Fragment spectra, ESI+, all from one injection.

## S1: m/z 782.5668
146.982:76 C2H5NaO4P+
184.073:40
467.254:5 C23H41NaO6P+
509.455:5
523.474:4
537.488:4
577.518:40
599.500:100 C37H68NaO4+ (loss of C5H14NO4P)
723.494:77 C39H73NaO8P+ (loss of C3H9N)
782.566:55 precursor
Call: Lipid PC 34:1 (C42H82NO8P, [M+Na]+); chains and positions are not fixed. RT = 5227 s

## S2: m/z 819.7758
95.085:9 C7H11+
97.101:29 C7H13+
109.101:6 C8H13+
111.117:19 C8H15+
125.132:5 C9H17+
184.073:12 C9H12O4+•
239.237:5 C16H31O+
257.247:100 C16H33O2+
551.502:9 C35H67O4+
563.539:9 C37H71O3+
Call: Ion C53H103O5+, likely [M+H]+ of C53H102O5; structure open. RT = 4345 s

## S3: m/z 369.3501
109.101:9 C8H13+
135.117:14 C10H15+
147.117:20 C11H15+
149.133:8 C11H17+
161.133:18 C12H17+
175.148:9 C13H19+ (loss of C14H26)
215.180:8 C16H23+ (loss of C11H22)
243.211:8 C18H27+ (loss of C9H18)
259.242:8 C19H31+ (loss of C8H14)
369.352:100 precursor
Call: Composition C27H45+; not identified further. RT = 4333 s

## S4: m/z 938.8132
95.085:44 C7H11+
109.101:30 C8H13+
121.101:24 C9H13+
131.086:30 C10H11+
135.117:24 C10H15+
313.253:25 C22H33O+
591.535:100 C38H71O4+
617.551:29 C40H73O4+
639.535:44 C42H71O4+
651.535:35 C43H71O4+
Call: Level 3: TG 57:6 | C60H104O6 | [M+NH4]+. Sum composition; the individual chains are not resolved. RT = 4258 s

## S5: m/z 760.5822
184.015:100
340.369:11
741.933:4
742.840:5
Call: Composition C42H83NO8P+; not identified further. RT = 4372 s

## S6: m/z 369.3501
109.101:6 C8H13+
135.117:10 C10H15+
147.117:14 C11H15+
149.133:6 C11H17+
161.133:13 C12H17+
175.148:6 C13H19+ (loss of C14H26)
215.180:6 C16H23+ (loss of C11H22)
243.211:7 C18H27+ (loss of C9H18)
259.242:6 C19H31+ (loss of C8H14)
369.352:100 precursor
Call: Composition C27H45+; not identified further. RT = 4394 s

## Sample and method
Species: Homo sapiens
MS platform: LTQ Orbitrap Velos
Study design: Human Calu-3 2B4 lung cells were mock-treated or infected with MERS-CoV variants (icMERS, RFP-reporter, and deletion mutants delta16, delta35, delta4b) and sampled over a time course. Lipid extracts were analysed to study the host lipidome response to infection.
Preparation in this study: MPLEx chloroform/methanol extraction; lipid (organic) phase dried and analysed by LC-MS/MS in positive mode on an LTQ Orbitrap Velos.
Material: Calu-3 2B4 cells
Method: lipidomics, positive mode
Treatment: mock infection
Time: 12 hours
Project: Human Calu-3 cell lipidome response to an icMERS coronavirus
